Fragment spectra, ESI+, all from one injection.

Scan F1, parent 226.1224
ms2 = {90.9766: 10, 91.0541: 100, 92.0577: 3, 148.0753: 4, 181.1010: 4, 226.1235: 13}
The ion is C15H16NO+. tR 5.0 min.
Peak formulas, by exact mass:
- 226.1235 C15H16NO+ (precursor)
- 91.0541 C7H7+

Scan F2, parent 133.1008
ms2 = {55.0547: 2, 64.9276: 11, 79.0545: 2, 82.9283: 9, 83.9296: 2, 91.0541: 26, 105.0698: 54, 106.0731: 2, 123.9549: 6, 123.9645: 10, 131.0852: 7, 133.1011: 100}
The ion is C10H13+. tR 4.7 min.
Peak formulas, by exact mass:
- 133.1011 C10H13+ (precursor)
- 105.0698 C8H9+
- 91.0541 C7H7+

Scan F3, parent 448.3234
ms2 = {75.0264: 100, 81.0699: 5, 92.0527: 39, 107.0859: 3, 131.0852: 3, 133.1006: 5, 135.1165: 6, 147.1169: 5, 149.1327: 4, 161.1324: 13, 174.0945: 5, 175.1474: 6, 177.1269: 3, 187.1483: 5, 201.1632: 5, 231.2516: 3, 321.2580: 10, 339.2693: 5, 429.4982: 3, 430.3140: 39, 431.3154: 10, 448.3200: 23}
Tentative composition C27H46NO2S+. tR 5.3 min.
Peak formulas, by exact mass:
- 448.3200 C27H46NO2S+ (precursor)
- 430.3140 C27H44NOS+
- 321.2580 C24H33+
- 201.1632 C15H21+
- 187.1483 C14H19+
- 175.1474 C13H19+
- 174.0945 C8H16NOS+
- 161.1324 C12H17+
- 149.1327 C11H17+
- 147.1169 C11H15+
- 135.1165 C10H15+
- 133.1006 C10H13+
- 92.0527 C3H10NS+
- 81.0699 C6H9+
- 75.0264 C3H7S+
Candidates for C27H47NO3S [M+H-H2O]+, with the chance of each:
- 41% CSCCNC(=O)CCC(C)C1CCC2C3C(O)CC4CC(O)CCC4(C)C3CCC12C
- 5% CSCCNC(=O)CCC(C)C1CCC2C3CCC4CC(O)CCC4(C)C3CC(O)C12C
- 54% not listed

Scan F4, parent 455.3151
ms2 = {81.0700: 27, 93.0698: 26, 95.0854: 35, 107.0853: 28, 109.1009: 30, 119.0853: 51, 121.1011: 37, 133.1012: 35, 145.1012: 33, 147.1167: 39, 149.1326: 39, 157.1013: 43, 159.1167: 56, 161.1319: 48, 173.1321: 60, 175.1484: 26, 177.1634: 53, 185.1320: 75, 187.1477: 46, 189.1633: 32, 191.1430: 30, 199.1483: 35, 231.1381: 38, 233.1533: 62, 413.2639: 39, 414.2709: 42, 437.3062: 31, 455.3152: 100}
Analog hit: Asiatic Acid | CC1CCC2(C(=O)O)CCC3(C)C(=CCC4C5(C)CC(O)C(O)C(C)(CO)C5CCC43C)C2C1C | [M+H-H2O]+ | delta -16.0313 | -CH4. Ion formula C29H43O4+. Treat the relationship as a lead only. tR 5.2 min.
Peak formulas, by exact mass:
- 455.3152 C29H43O4+ (precursor)
- 231.1381 C15H19O2+
- 199.1483 C15H19+
- 191.1430 C13H19O+
- 189.1633 C14H21+
- 187.1477 C14H19+
- 185.1320 C14H17+
- 177.1634 C13H21+
- 175.1484 C13H19+
- 173.1321 C13H17+
- 161.1319 C12H17+
- 159.1167 C12H15+
- 157.1013 C12H13+
- 149.1326 C11H17+
- 147.1167 C11H15+
- 145.1012 C11H13+
- 133.1012 C10H13+
- 121.1011 C9H13+
- 119.0853 C9H11+
- 109.1009 C8H13+
- 107.0853 C8H11+
- 95.0854 C7H11+
- 93.0698 C7H9+
- 81.0700 C6H9+

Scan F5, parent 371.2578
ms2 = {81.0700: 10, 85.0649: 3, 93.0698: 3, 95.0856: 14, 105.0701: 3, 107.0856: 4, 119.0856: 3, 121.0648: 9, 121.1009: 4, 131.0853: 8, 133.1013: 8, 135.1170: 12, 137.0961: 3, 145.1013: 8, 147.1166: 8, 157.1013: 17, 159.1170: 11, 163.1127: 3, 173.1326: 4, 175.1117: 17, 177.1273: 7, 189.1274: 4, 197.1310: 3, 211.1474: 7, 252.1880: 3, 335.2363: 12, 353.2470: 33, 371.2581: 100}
Level 3: related to the [M+H-2H2O]+ ion of Muricholic acid, CC(CCC(=O)O)C1CCC2C3C(O)C(O)C4CC(O)CCC4(C)C3CCC12C, with -H2 (-2.0157 Da). That gives C24H35O3+. The link is tentative. tR 4.9 min.
Peak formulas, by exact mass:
- 371.2581 C24H35O3+ (precursor)
- 353.2470 C24H33O2+
- 335.2363 C24H31O+
- 211.1474 C16H19+
- 177.1273 C12H17O+
- 175.1117 C12H15O+
- 173.1326 C13H17+
- 159.1170 C12H15+
- 157.1013 C12H13+
- 147.1166 C11H15+
- 145.1013 C11H13+
- 135.1170 C10H15+
- 133.1013 C10H13+
- 131.0853 C10H11+
- 121.1009 C9H13+
- 121.0648 C8H9O+
- 119.0856 C9H11+
- 107.0856 C8H11+
- 105.0701 C8H9+
- 95.0856 C7H11+
- 93.0698 C7H9+
- 81.0700 C6H9+

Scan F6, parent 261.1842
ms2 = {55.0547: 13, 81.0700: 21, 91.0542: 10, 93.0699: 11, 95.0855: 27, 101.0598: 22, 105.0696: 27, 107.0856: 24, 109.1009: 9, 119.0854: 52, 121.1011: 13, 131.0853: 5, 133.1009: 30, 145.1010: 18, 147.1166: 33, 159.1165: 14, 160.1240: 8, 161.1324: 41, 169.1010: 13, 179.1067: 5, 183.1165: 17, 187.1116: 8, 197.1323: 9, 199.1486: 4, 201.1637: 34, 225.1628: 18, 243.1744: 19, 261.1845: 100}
The ion is C17H25O2+. tR 5.1 min.
Peak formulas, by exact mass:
- 261.1845 C17H25O2+ (precursor)
- 243.1744 C17H23O+
- 225.1628 C17H21+
- 201.1637 C15H21+
- 199.1486 C15H19+
- 197.1323 C15H17+
- 187.1116 C13H15O+
- 183.1165 C14H15+
- 179.1067 C11H15O2+
- 161.1324 C12H17+
- 160.1240 C12H16+•
- 159.1165 C12H15+
- 147.1166 C11H15+
- 145.1010 C11H13+
- 133.1009 C10H13+
- 131.0853 C10H11+
- 121.1011 C9H13+
- 119.0854 C9H11+
- 109.1009 C8H13+
- 107.0856 C8H11+
- 105.0696 C8H9+
- 101.0598 C5H9O2+
- 95.0855 C7H11+
- 93.0699 C7H9+
- 91.0542 C7H7+
- 81.0700 C6H9+
- 55.0547 C4H7+

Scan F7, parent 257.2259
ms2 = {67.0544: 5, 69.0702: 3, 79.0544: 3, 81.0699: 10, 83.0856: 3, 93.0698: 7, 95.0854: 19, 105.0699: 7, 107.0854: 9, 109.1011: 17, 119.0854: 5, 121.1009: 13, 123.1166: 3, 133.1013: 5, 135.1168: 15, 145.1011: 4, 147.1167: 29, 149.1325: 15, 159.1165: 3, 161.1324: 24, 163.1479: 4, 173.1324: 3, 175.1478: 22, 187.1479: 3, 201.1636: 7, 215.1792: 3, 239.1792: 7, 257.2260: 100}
The ion is C19H29+. Class: Steroids and steroid derivatives. tR 5.1 min.
Peak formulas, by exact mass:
- 257.2260 C19H29+ (precursor)
- 215.1792 C16H23+
- 201.1636 C15H21+
- 187.1479 C14H19+
- 175.1478 C13H19+
- 173.1324 C13H17+
- 163.1479 C12H19+
- 161.1324 C12H17+
- 159.1165 C12H15+
- 149.1325 C11H17+
- 147.1167 C11H15+
- 145.1011 C11H13+
- 135.1168 C10H15+
- 133.1013 C10H13+
- 123.1166 C9H15+
- 121.1009 C9H13+
- 119.0854 C9H11+
- 109.1011 C8H13+
- 107.0854 C8H11+
- 105.0699 C8H9+
- 95.0854 C7H11+
- 93.0698 C7H9+
- 83.0856 C6H11+
- 81.0699 C6H9+
- 79.0544 C6H7+
- 69.0702 C5H9+
- 67.0544 C5H7+
Candidates, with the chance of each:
- 14% Androstane-3,17-diol, CC12CCC3C(CCC4CC(O)CCC43C)C1CCC2O as [M+H-2H2O]+
- 9% CC12CCCC1C1CC=C3CC(O)CCC3(C)C1CC2 as [M+H-H2O]+
- 9% CC12CCCC=C1CCC1C2CCC2(C)C(O)CCC12 as [M+H-H2O]+
- 68% not listed

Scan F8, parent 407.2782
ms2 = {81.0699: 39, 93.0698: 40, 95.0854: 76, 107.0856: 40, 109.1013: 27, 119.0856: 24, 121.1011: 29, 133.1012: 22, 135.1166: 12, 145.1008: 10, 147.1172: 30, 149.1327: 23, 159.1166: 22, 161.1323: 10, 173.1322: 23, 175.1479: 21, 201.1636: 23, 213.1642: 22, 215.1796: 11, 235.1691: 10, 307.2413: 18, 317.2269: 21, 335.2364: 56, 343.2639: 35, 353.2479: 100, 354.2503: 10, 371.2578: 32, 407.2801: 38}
Likely formula C24H38O5 ([M+H]+, ion C24H39O5+). Class: Steroids and steroid derivatives. tR 5.0 min.
Peak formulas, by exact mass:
- 407.2801 C24H39O5+ (precursor)
- 371.2578 C24H35O3+
- 353.2479 C24H33O2+
- 343.2639 C23H35O2+
- 335.2364 C24H31O+
- 317.2269 C24H29+
- 307.2413 C23H31+
- 235.1691 C15H23O2+
- 215.1796 C16H23+
- 213.1642 C16H21+
- 201.1636 C15H21+
- 175.1479 C13H19+
- 173.1322 C13H17+
- 161.1323 C12H17+
- 159.1166 C12H15+
- 149.1327 C11H17+
- 147.1172 C11H15+
- 145.1008 C11H13+
- 135.1166 C10H15+
- 133.1012 C10H13+
- 121.1011 C9H13+
- 119.0856 C9H11+
- 109.1013 C8H13+
- 107.0856 C8H11+
- 95.0854 C7H11+
- 93.0698 C7H9+
- 81.0699 C6H9+
Candidates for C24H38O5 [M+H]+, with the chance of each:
- 14% CC(CCC(=O)O)C1CCC2C3C(=O)C(O)C4CC(O)CCC4(C)C3CCC12C
- 6% 3alpha,12beta-Dihydroxy-11-oxo-5beta-cholan-24-oic Acid, CC(CCC(=O)O)C1CCC2C3CCC4CC(O)CCC4(C)C3C(=O)C(O)C12C
- 4% 7-Ketodeoxycholic acid, CC(CCC(=O)O)C1CCC2C3C(=O)CC4CC(O)CCC4(C)C3CC(O)C12C
- 4% CC(CCC(=O)O)C1CCC2C3CCC4CC(O)CCC4(C)C3CC(=O)OC12C
- 72% not listed

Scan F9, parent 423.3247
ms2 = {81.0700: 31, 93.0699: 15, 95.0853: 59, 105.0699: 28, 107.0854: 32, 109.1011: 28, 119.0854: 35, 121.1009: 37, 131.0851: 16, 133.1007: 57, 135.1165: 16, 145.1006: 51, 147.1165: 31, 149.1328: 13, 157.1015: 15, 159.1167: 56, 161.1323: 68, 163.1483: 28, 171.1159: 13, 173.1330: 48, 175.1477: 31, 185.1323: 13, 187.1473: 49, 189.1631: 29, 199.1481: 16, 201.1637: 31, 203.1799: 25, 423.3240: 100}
The ion is C29H43O2+. tR 5.3 min.
Peak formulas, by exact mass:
- 423.3240 C29H43O2+ (precursor)
- 203.1799 C15H23+
- 201.1637 C15H21+
- 199.1481 C15H19+
- 189.1631 C14H21+
- 187.1473 C14H19+
- 185.1323 C14H17+
- 175.1477 C13H19+
- 173.1330 C13H17+
- 171.1159 C13H15+
- 163.1483 C12H19+
- 161.1323 C12H17+
- 159.1167 C12H15+
- 157.1015 C12H13+
- 149.1328 C11H17+
- 147.1165 C11H15+
- 145.1006 C11H13+
- 135.1165 C10H15+
- 133.1007 C10H13+
- 131.0851 C10H11+
- 121.1009 C9H13+
- 119.0854 C9H11+
- 109.1011 C8H13+
- 107.0854 C8H11+
- 105.0699 C8H9+
- 95.0853 C7H11+
- 93.0699 C7H9+
- 81.0700 C6H9+

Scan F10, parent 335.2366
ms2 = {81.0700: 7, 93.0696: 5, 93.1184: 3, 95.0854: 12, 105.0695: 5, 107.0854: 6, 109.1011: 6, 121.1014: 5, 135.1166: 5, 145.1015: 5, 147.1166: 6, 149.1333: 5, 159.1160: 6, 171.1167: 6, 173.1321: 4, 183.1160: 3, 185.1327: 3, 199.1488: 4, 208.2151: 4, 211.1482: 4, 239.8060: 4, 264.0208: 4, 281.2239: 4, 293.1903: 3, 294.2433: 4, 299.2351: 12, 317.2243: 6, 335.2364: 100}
The ion is C24H31O+. Possibly formed in the source. tR 4.9 min.
Peak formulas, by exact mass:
- 335.2364 C24H31O+ (precursor)
- 293.1903 C21H25O+
- 211.1482 C16H19+
- 199.1488 C15H19+
- 185.1327 C14H17+
- 183.1160 C14H15+
- 173.1321 C13H17+
- 171.1167 C13H15+
- 159.1160 C12H15+
- 149.1333 C11H17+
- 147.1166 C11H15+
- 145.1015 C11H13+
- 135.1166 C10H15+
- 121.1014 C9H13+
- 109.1011 C8H13+
- 107.0854 C8H11+
- 105.0695 C8H9+
- 95.0854 C7H11+
- 93.0696 C7H9+
- 81.0700 C6H9+

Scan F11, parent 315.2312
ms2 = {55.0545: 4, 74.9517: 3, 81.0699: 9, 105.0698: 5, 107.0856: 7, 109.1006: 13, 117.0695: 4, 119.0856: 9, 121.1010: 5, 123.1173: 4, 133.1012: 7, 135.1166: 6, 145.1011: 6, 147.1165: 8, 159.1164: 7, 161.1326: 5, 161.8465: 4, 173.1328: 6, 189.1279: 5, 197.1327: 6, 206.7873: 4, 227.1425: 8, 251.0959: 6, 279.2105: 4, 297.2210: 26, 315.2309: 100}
The ion is C21H31O2+. tR 4.7 min.
Peak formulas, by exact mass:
- 315.2309 C21H31O2+ (precursor)
- 297.2210 C21H29O+
- 279.2105 C21H27+
- 227.1425 C16H19O+
- 197.1327 C15H17+
- 189.1279 C13H17O+
- 173.1328 C13H17+
- 161.1326 C12H17+
- 159.1164 C12H15+
- 147.1165 C11H15+
- 145.1011 C11H13+
- 135.1166 C10H15+
- 133.1012 C10H13+
- 123.1173 C9H15+
- 121.1010 C9H13+
- 119.0856 C9H11+
- 117.0695 C9H9+
- 109.1006 C8H13+
- 107.0856 C8H11+
- 105.0698 C8H9+
- 81.0699 C6H9+
- 55.0545 C4H7+
Candidates, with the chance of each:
- 6% 5beta-dihydrodeoxycorticosterone, CC12CCC(=O)CC1CCC1C2CCC2(C)C(C(=O)CO)CCC12 as [M+H-H2O]+
- 5% 3alpha,20alpha,21-Trihydroxy-5beta-pregnane-11-one, CC12CC(=O)C3C(CCC4CC(O)CCC43C)C1CCC2C(O)CO as [M+H-2H2O]+
- 89% not listed

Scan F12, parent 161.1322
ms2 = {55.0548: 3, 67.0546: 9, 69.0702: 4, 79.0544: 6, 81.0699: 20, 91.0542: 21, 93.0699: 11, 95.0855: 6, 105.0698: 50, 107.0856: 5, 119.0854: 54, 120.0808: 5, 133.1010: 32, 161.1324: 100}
The ion is C12H17+. tR 5.2 min.
Peak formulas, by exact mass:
- 161.1324 C12H17+ (precursor)
- 133.1010 C10H13+
- 119.0854 C9H11+
- 107.0856 C8H11+
- 105.0698 C8H9+
- 95.0855 C7H11+
- 93.0699 C7H9+
- 91.0542 C7H7+
- 81.0699 C6H9+
- 79.0544 C6H7+
- 69.0702 C5H9+
- 67.0546 C5H7+
- 55.0548 C4H7+

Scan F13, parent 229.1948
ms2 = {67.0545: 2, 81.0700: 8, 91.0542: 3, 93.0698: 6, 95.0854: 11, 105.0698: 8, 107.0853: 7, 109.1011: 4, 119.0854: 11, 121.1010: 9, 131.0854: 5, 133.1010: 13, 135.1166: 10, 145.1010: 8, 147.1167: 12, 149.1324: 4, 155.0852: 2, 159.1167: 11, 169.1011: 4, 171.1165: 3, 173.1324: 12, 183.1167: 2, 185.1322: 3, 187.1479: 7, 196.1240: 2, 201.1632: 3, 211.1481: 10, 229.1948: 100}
The ion is C17H25+. tR 5.1 min.
Peak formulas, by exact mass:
- 229.1948 C17H25+ (precursor)
- 201.1632 C15H21+
- 187.1479 C14H19+
- 185.1322 C14H17+
- 173.1324 C13H17+
- 171.1165 C13H15+
- 159.1167 C12H15+
- 149.1324 C11H17+
- 147.1167 C11H15+
- 145.1010 C11H13+
- 135.1166 C10H15+
- 133.1010 C10H13+
- 131.0854 C10H11+
- 121.1010 C9H13+
- 119.0854 C9H11+
- 109.1011 C8H13+
- 107.0853 C8H11+
- 105.0698 C8H9+
- 95.0854 C7H11+
- 93.0698 C7H9+
- 91.0542 C7H7+
- 81.0700 C6H9+
- 67.0545 C5H7+

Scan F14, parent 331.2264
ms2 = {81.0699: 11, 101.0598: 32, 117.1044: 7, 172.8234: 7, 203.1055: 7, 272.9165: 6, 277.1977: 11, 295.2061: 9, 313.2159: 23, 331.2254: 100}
The ion is C21H31O3+. tR 4.7 min.
Peak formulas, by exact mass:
- 331.2254 C21H31O3+ (precursor)
- 313.2159 C21H29O2+
- 295.2061 C21H27O+
- 101.0598 C5H9O2+
- 81.0699 C6H9+
Candidates, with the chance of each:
- 17% CC12CCC(O)CC1=CC=C1C2CCC2(C)C(C(=O)CO)CCC12 as [M+H]+
- 8% Alfadolone, CC12CC(=O)C3C(CCC4CC(O)CCC43C)C1CCC2C(=O)CO as [M+H-H2O]+
- 6% CC12CCC3C(C4CC4C4(O)CC(O)CCC34C)C1C1CC1C2=O as [M+H]+
- 69% not listed

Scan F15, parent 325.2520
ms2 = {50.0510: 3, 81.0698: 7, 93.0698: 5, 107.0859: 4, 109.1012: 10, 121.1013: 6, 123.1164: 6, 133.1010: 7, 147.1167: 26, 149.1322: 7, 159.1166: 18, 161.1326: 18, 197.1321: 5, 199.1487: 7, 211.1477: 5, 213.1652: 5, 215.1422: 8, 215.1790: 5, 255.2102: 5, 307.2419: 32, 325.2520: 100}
The ion is C23H33O+. tR 4.7 min.
Peak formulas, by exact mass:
- 325.2520 C23H33O+ (precursor)
- 307.2419 C23H31+
- 255.2102 C19H27+
- 215.1790 C16H23+
- 215.1422 C15H19O+
- 211.1477 C16H19+
- 199.1487 C15H19+
- 197.1321 C15H17+
- 161.1326 C12H17+
- 159.1166 C12H15+
- 149.1322 C11H17+
- 147.1167 C11H15+
- 133.1010 C10H13+
- 123.1164 C9H15+
- 121.1013 C9H13+
- 109.1012 C8H13+
- 107.0859 C8H11+
- 93.0698 C7H9+
- 81.0698 C6H9+
Candidates, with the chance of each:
- 6% CC12CCC(O)CC1=CCC1C2CCC2(C)C1CC1CCCC(=O)C12 as [M+H-H2O]+
- 5% CC12CCC(O)CC1CCC1C2CCC23CC4CC4C(=O)C2CCC13 as [M+H-H2O]+
- 3% CC12CCC3C(C(=O)CC4CC(O)CCC43C)C1CCC2CCCC=O as [M+H-2H2O]+
- 86% not listed

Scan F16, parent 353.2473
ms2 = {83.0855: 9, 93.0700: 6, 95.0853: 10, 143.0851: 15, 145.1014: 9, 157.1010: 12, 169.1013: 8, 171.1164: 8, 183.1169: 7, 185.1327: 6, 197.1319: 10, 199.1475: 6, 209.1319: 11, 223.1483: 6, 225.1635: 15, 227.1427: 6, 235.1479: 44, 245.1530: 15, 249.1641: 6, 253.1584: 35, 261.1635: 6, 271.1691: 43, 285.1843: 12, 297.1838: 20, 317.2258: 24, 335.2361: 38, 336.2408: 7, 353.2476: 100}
The ion is C24H33O2+. tR 4.6 min.
Peak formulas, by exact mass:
- 353.2476 C24H33O2+ (precursor)
- 335.2361 C24H31O+
- 317.2258 C24H29+
- 297.1838 C20H25O2+
- 285.1843 C19H25O2+
- 271.1691 C18H23O2+
- 253.1584 C18H21O+
- 249.1641 C19H21+
- 245.1530 C16H21O2+
- 235.1479 C18H19+
- 227.1427 C16H19O+
- 225.1635 C17H21+
- 223.1483 C17H19+
- 209.1319 C16H17+
- 199.1475 C15H19+
- 197.1319 C15H17+
- 185.1327 C14H17+
- 183.1169 C14H15+
- 171.1164 C13H15+
- 169.1013 C13H13+
- 157.1010 C12H13+
- 145.1014 C11H13+
- 143.0851 C11H11+
- 95.0853 C7H11+
- 93.0700 C7H9+
- 83.0855 C6H11+

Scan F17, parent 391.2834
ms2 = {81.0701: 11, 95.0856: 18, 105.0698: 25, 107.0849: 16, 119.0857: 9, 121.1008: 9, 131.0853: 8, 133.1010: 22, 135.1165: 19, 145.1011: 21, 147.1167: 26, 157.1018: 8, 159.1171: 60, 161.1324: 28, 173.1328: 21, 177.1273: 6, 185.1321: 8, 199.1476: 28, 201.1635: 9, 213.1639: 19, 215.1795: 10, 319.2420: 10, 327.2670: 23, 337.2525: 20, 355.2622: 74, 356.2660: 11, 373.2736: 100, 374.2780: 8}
The ion is C24H39O4+. Class: Steroids and steroid derivatives. tR 5.2 min.
Peak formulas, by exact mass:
- 373.2736 C24H37O3+
- 355.2622 C24H35O2+
- 337.2525 C24H33O+
- 327.2670 C23H35O+
- 319.2420 C24H31+
- 215.1795 C16H23+
- 213.1639 C16H21+
- 201.1635 C15H21+
- 199.1476 C15H19+
- 185.1321 C14H17+
- 177.1273 C12H17O+
- 173.1328 C13H17+
- 161.1324 C12H17+
- 159.1171 C12H15+
- 157.1018 C12H13+
- 147.1167 C11H15+
- 145.1011 C11H13+
- 135.1165 C10H15+
- 133.1010 C10H13+
- 131.0853 C10H11+
- 121.1008 C9H13+
- 119.0857 C9H11+
- 107.0849 C8H11+
- 105.0698 C8H9+
- 95.0856 C7H11+
- 81.0701 C6H9+

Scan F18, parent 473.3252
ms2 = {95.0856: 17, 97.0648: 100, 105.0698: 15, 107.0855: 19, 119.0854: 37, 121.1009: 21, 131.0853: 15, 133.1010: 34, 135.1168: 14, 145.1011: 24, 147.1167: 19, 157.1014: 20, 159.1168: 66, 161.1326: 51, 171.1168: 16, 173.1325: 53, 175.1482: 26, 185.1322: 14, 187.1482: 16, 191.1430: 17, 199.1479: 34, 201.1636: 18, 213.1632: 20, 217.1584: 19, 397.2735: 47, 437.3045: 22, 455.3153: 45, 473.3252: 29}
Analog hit: Asiatic Acid | CC1CCC2(C(=O)O)CCC3(C)C(=CCC4C5(C)CC(O)C(O)C(C)(CO)C5CCC43C)C2C1C | [M+H-H2O]+ | delta +1.9793 | +O -CH2. That gives C29H45O5+. Treat the relationship as a lead only. tR 4.8 min.
Peak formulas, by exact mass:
- 473.3252 C29H45O5+ (precursor)
- 455.3153 C29H43O4+
- 437.3045 C29H41O3+
- 217.1584 C15H21O+
- 213.1632 C16H21+
- 201.1636 C15H21+
- 199.1479 C15H19+
- 191.1430 C13H19O+
- 187.1482 C14H19+
- 175.1482 C13H19+
- 173.1325 C13H17+
- 171.1168 C13H15+
- 161.1326 C12H17+
- 159.1168 C12H15+
- 157.1014 C12H13+
- 147.1167 C11H15+
- 145.1011 C11H13+
- 135.1168 C10H15+
- 133.1010 C10H13+
- 131.0853 C10H11+
- 121.1009 C9H13+
- 119.0854 C9H11+
- 107.0855 C8H11+
- 105.0698 C8H9+
- 97.0648 C6H9O+
- 95.0856 C7H11+

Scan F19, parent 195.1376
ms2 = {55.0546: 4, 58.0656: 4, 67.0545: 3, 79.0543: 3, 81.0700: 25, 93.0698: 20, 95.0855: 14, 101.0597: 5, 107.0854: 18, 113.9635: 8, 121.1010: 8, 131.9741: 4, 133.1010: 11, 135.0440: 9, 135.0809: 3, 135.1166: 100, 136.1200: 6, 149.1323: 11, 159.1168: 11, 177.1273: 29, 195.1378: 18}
The ion is C12H19O2+. tR 5.1 min.
Peak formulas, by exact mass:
- 195.1378 C12H19O2+ (precursor)
- 177.1273 C12H17O+
- 159.1168 C12H15+
- 149.1323 C11H17+
- 135.1166 C10H15+
- 133.1010 C10H13+
- 121.1010 C9H13+
- 107.0854 C8H11+
- 101.0597 C5H9O2+
- 95.0855 C7H11+
- 93.0698 C7H9+
- 81.0700 C6H9+

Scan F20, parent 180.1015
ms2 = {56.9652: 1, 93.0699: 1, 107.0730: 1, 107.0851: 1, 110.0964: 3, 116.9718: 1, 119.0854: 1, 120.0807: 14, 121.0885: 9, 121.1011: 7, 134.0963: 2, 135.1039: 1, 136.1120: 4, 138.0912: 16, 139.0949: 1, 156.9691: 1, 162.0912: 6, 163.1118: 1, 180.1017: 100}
The ion is C10H14NO2+. tR 5.1 min.
Peak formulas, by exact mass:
- 180.1017 C10H14NO2+ (precursor)
- 162.0912 C10H12NO+
- 138.0912 C8H12NO+
- 136.1120 C9H14N+
- 134.0963 C9H12N+
- 121.1011 C9H13+
- 121.0885 C8H11N+•
- 120.0807 C8H10N+
- 119.0854 C9H11+
- 110.0964 C7H12N+
- 93.0699 C7H9+

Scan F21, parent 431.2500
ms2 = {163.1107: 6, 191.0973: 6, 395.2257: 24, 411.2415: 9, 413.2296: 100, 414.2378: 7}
Unassigned. tR 5.1 min.

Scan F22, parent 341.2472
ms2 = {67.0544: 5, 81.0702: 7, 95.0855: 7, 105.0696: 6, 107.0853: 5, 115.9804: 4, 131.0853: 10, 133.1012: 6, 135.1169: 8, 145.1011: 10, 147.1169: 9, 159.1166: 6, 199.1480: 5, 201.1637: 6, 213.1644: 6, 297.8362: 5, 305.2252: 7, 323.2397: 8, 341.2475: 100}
The ion is C23H33O2+. tR 4.8 min.
Peak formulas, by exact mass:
- 341.2475 C23H33O2+ (precursor)
- 305.2252 C23H29+
- 213.1644 C16H21+
- 201.1637 C15H21+
- 199.1480 C15H19+
- 159.1166 C12H15+
- 147.1169 C11H15+
- 145.1011 C11H13+
- 135.1169 C10H15+
- 133.1012 C10H13+
- 131.0853 C10H11+
- 107.0853 C8H11+
- 105.0696 C8H9+
- 95.0855 C7H11+
- 81.0702 C6H9+
- 67.0544 C5H7+

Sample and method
Organism: Rattus
Acquired on: Q Exactive
Preparation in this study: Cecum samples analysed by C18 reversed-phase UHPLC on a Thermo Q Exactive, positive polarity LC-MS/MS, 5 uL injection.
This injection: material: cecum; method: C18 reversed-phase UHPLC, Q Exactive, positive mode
Data set: SEED - Rat Cecum
Repository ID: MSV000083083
